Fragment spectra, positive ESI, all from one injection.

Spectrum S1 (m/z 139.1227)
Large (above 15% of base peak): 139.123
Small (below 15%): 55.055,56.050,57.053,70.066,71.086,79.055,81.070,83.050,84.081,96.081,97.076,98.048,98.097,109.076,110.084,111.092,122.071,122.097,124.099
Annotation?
The ion is C8H15N2+. RT = 267 s.
Annotated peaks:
  139.123: C8H15N2+ precursor
  122.097: C8H12N+ loss of NH3
  111.092: C6H11N2+ loss of C2H4
  109.076: C6H9N2+ loss of C2H6
  98.097: C6H12N+ loss of C2H3N
  97.076: C5H9N2+ loss of C3H6
  96.081: C6H10N+ loss of C2H5N
  84.081: C5H10N+ loss of C3H5N
  81.070: C6H9+ loss of C2H6N2
  79.055: C6H7+ loss of C2H8N2
  71.086: C5H11+ loss of C3H4N2
  70.066: C4H8N+ loss of C4H7N
  56.050: C3H6N+ loss of C5H9N
  55.055: C4H7+ loss of C4H8N2

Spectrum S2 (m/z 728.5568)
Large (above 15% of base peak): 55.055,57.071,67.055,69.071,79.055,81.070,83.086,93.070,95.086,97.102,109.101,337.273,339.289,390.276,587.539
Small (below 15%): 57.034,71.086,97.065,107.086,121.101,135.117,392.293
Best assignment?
Ion C41H79NO7P+, likely [M+H]+ of C41H78NO7P; structure open. Class: Glycerophospholipids. RT = 267 s.
Annotated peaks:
  587.539: C39H71O3+ loss of C2H8NO4P
  392.293: C20H43NO4P+
  390.276: C20H41NO4P+
  339.289: C21H39O3+
  337.273: C21H37O3+
  135.117: C10H15+
  121.101: C9H13+
  109.101: C8H13+
  107.086: C8H11+
  97.102: C7H13+
  97.065: C6H9O+
  95.086: C7H11+
  93.070: C7H9+
  83.086: C6H11+
  81.070: C6H9+
  79.055: C6H7+
  71.086: C5H11+
  69.071: C5H9+
  67.055: C5H7+
  57.071: C4H9+
  57.034: C3H5O+
  55.055: C4H7+

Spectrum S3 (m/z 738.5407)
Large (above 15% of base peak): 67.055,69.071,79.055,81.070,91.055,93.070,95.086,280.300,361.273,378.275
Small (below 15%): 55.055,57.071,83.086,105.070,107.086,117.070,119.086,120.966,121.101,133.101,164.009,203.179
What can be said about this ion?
The ion is C42H77NO7P+. Class: Glycerophospholipids. RT = 267 s.
Annotated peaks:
  361.273: C23H37O3+
  280.300: C19H38N+
  203.179: C15H23+
  133.101: C10H13+
  121.101: C9H13+
  119.086: C9H11+
  117.070: C9H9+
  107.086: C8H11+
  105.070: C8H9+
  95.086: C7H11+
  93.070: C7H9+
  91.055: C7H7+
  83.086: C6H11+
  81.070: C6H9+
  79.055: C6H7+
  69.071: C5H9+
  67.055: C5H7+
  57.071: C4H9+
  55.055: C4H7+

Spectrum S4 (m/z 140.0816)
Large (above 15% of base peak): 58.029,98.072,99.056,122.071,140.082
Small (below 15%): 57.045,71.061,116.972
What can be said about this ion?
The ion is C6H10N3O+. RT = 268 s.
Annotated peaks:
  140.082: C6H10N3O+ precursor
  122.071: C6H8N3+ loss of H2O
  99.056: C4H7N2O+ loss of C2H3N
  98.072: C4H8N3+ loss of C2H2O
  71.061: C3H7N2+ loss of C3H3NO
  58.029: C2H4NO+ loss of C4H6N2
  57.045: C2H5N2+ loss of C4H5NO

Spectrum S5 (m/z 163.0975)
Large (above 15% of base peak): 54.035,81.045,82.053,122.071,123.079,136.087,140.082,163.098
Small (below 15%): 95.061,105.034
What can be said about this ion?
The ion is C8H11N4+. RT = 268 s.
Annotated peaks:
  163.098: C8H11N4+ precursor
  136.087: C7H10N3+ loss of HCN
  123.079: C6H9N3+•
  122.071: C6H8N3+ loss of C2H3N
  95.061: C5H7N2+ loss of C3H4N2
  81.045: C4H5N2+ loss of C4H6N2
  54.035: C3H4N+ loss of C5H7N3

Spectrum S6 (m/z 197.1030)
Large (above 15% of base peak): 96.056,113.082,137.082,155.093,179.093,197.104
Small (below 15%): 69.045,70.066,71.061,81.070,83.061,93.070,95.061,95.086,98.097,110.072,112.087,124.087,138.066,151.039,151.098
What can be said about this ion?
Ion C8H13N4O2+, likely [M+H]+ of C8H12N4O2; structure open. RT = 268 s.
Annotated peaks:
  197.104: C8H13N4O2+ precursor
  179.093: C8H11N4O+ loss of H2O
  155.093: C6H11N4O+ loss of C2H2O
  151.098: C7H11N4+ loss of CH2O2
  138.066: C6H8N3O+ loss of C2H5NO
  137.082: C6H9N4+ loss of C2H4O2
  124.087: C6H10N3+ loss of C2H3NO2
  113.082: C4H9N4+ loss of C4H4O2
  112.087: C5H10N3+ loss of C3H3NO2
  110.072: C5H8N3+ loss of C3H5NO2
  98.097: C6H12N+ loss of C2HN3O2
  96.056: C4H6N3+ loss of C4H7NO2
  95.061: C5H7N2+ loss of C3H6N2O2
  83.061: C4H7N2+ loss of C4H6N2O2
  81.070: C6H9+ loss of C2H4N4O2
  71.061: C3H7N2+ loss of C5H6N2O2
  70.066: C4H8N+ loss of C4H5N3O2
  69.045: C3H5N2+ loss of C5H8N2O2

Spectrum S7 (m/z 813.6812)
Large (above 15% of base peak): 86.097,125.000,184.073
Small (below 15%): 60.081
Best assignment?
Lipid: SM 42:2;O2 (C47H93N2O6P, [M+H]+). Only the total of carbons and double bonds is known. RT = 269 s.
Annotated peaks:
  184.073: C5H15NO4P+
  125.000: C2H6O4P+
  86.097: C5H12N+
  60.081: C3H10N+

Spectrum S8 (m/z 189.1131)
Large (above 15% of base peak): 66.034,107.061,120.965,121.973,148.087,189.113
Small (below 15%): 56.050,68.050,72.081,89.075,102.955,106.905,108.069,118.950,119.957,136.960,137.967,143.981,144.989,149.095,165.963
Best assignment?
The ion is C10H13N4+. RT = 269 s.
Annotated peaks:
  189.113: C10H13N4+ precursor
  148.087: C8H10N3+ loss of C2H3N
  108.069: C6H8N2+•
  107.061: C6H7N2+ loss of C4H6N2
  72.081: C4H10N+ loss of C6H3N3
  68.050: C4H6N+ loss of C6H7N3
  66.034: C4H4N+ loss of C6H9N3
  56.050: C3H6N+ loss of C7H7N3

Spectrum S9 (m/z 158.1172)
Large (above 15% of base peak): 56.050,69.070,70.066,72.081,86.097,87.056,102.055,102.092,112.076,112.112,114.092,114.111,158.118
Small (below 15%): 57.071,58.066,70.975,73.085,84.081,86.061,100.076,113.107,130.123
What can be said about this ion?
Ion C8H16NO2+, likely [M+H]+ of C8H15NO2; structure open. RT = 270 s.
Annotated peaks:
  158.118: C8H16NO2+ precursor
  130.123: C7H16NO+ loss of CO
  114.092: C6H12NO+ loss of C2H4O
  112.112: C7H14N+ loss of CH2O2
  112.076: C6H10NO+ loss of C2H6O
  102.092: C5H12NO+ loss of C3H4O
  102.055: C4H8NO2+ loss of C4H8
  100.076: C5H10NO+ loss of C3H6O
  86.097: C5H12N+ loss of C3H4O2
  86.061: C4H8NO+ loss of C4H8O
  84.081: C5H10N+ loss of C3H6O2
  72.081: C4H10N+ loss of C4H6O2
  70.066: C4H8N+ loss of C4H8O2
  69.070: C5H9+ loss of C3H7NO2
  58.066: C3H8N+ loss of C5H8O2
  57.071: C4H9+ loss of C4H7NO2
  56.050: C3H6N+ loss of C5H10O2

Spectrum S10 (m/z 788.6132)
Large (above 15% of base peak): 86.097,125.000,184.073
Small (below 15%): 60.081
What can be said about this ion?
Lipid: PC 36:1 (C44H86NO8P, [M+H]+). RT = 271 s.
Annotated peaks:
  184.073: C5H15NO4P+
  125.000: C2H6O4P+
  86.097: C5H12N+
  60.081: C3H10N+

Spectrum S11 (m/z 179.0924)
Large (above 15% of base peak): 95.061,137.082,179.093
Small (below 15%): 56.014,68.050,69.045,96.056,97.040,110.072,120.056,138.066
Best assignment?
The ion is C8H11N4O+. RT = 271 s.
Annotated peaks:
  179.093: C8H11N4O+ precursor
  138.066: C6H8N3O+ loss of C2H3N
  137.082: C6H9N4+ loss of C2H2O
  120.056: C6H6N3+ loss of C2H5NO
  110.072: C5H8N3+ loss of C3H3NO
  97.040: C4H5N2O+ loss of C4H6N2
  96.056: C4H6N3+ loss of C4H5NO
  95.061: C5H7N2+ loss of C3H4N2O
  69.045: C3H5N2+ loss of C5H6N2O
  68.050: C4H6N+ loss of C4H5N3O
  56.014: C2H2NO+ loss of C6H9N3

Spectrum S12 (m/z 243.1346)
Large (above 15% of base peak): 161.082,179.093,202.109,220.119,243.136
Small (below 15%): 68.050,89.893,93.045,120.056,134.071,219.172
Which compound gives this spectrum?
The ion is C12H15N6+. Another ion of the same compound would help confirm this. RT = 271 s.
Annotated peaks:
  243.136: C12H15N6+ precursor
  202.109: C10H12N5+ loss of C2H3N
  161.082: C8H9N4+ loss of C4H6N2
  134.071: C7H8N3+ loss of C5H7N3
  120.056: C6H6N3+ loss of C6H9N3
  93.045: C5H5N2+ loss of C7H10N4
  68.050: C4H6N+ loss of C8H9N5

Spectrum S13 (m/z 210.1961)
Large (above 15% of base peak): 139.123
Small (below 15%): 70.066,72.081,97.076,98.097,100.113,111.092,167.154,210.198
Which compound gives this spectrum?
The ion is C12H24N3+. RT = 272 s.
Annotated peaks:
  210.198: C12H24N3+ precursor
  167.154: C10H19N2+ loss of C2H5N
  139.123: C8H15N2+ loss of C4H9N
  111.092: C6H11N2+ loss of C6H13N
  100.113: C6H14N+ loss of C6H10N2
  98.097: C6H12N+ loss of C6H12N2
  97.076: C5H9N2+ loss of C7H15N
  72.081: C4H10N+ loss of C8H14N2
  70.066: C4H8N+ loss of C8H16N2

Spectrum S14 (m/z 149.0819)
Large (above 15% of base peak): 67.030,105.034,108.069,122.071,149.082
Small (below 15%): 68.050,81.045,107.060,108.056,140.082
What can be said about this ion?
The ion is C7H9N4+. RT = 273 s.
Annotated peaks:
  149.082: C7H9N4+ precursor
  122.071: C6H8N3+ loss of HCN
  108.069: C6H8N2+•
  108.056: C5H6N3+ loss of C2H3N
  107.060: C6H7N2+ loss of CH2N2
  81.045: C4H5N2+ loss of C3H4N2
  68.050: C4H6N+ loss of C3H3N3
  67.030: C3H3N2+ loss of C4H6N2

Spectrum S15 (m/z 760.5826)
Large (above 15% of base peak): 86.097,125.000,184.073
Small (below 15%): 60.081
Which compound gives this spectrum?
PC 34:1, C42H82NO8P, [M+H]+; phosphatidylcholine by its class-specific fragments. RT = 273 s.
Annotated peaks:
  184.073: C5H15NO4P+
  125.000: C2H6O4P+
  86.097: C5H12N+
  60.081: C3H10N+

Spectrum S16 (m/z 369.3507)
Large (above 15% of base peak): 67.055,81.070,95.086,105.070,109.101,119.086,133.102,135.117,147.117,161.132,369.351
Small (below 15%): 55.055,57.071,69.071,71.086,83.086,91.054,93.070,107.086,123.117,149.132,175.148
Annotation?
The ion is C27H45+. RT = 273 s.
Annotated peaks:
  369.351: C27H45+ precursor
  161.132: C12H17+
  149.132: C11H17+
  147.117: C11H15+
  135.117: C10H15+
  133.102: C10H13+
  123.117: C9H15+
  119.086: C9H11+
  109.101: C8H13+
  107.086: C8H11+
  105.070: C8H9+
  95.086: C7H11+
  93.070: C7H9+
  91.054: C7H7+
  83.086: C6H11+
  81.070: C6H9+
  71.086: C5H11+
  69.071: C5H9+
  67.055: C5H7+
  57.071: C4H9+
  55.055: C4H7+

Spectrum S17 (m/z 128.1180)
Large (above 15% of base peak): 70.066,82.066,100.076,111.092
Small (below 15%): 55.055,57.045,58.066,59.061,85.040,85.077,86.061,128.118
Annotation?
The ion is C6H14N3+. RT = 274 s.
Annotated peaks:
  128.118: C6H14N3+ precursor
  111.092: C6H11N2+ loss of NH3
  85.077: C4H9N2+ loss of C2H5N
  82.066: C5H8N+ loss of CH6N2
  70.066: C4H8N+ loss of C2H6N2
  59.061: C2H7N2+ loss of C4H7N
  58.066: C3H8N+ loss of C3H6N2
  57.045: C2H5N2+ loss of C4H9N
  55.055: C4H7+ loss of C2H7N3

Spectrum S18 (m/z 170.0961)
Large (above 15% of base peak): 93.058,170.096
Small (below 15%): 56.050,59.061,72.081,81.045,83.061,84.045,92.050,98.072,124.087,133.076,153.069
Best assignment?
The ion is C12H12N+. RT = 274 s.
Annotated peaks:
  170.096: C12H12N+ precursor
  153.069: C12H9+ loss of NH3
  93.058: C6H7N+•
  92.050: C6H6N+ loss of C6H6
  56.050: C3H6N+ loss of C9H6

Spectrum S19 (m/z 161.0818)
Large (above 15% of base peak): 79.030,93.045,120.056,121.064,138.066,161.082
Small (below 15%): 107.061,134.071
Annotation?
The ion is C8H9N4+. RT = 275 s.
Annotated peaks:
  161.082: C8H9N4+ precursor
  134.071: C7H8N3+ loss of HCN
  121.064: C6H7N3+•
  120.056: C6H6N3+ loss of C2H3N
  107.061: C6H7N2+ loss of C2H2N2
  93.045: C5H5N2+ loss of C3H4N2
  79.030: C4H3N2+ loss of C4H6N2

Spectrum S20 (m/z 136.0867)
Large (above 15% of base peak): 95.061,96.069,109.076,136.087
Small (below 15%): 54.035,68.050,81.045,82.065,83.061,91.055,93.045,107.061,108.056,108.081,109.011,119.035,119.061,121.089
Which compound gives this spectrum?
The ion is C7H10N3+. RT = 275 s.
Annotated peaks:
  136.087: C7H10N3+ precursor
  119.061: C7H7N2+ loss of NH3
  109.076: C6H9N2+ loss of HCN
  108.056: C5H6N3+ loss of C2H4
  107.061: C6H7N2+ loss of CH3N
  95.061: C5H7N2+ loss of C2H3N
  93.045: C5H5N2+ loss of C2H5N
  83.061: C4H7N2+ loss of C3H3N
  82.065: C5H8N+ loss of C2H2N2
  81.045: C4H5N2+ loss of C3H5N
  68.050: C4H6N+ loss of C3H4N2
  54.035: C3H4N+ loss of C4H6N2

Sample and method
MS platform: Q Exactive Plus
Run type: blank
Method: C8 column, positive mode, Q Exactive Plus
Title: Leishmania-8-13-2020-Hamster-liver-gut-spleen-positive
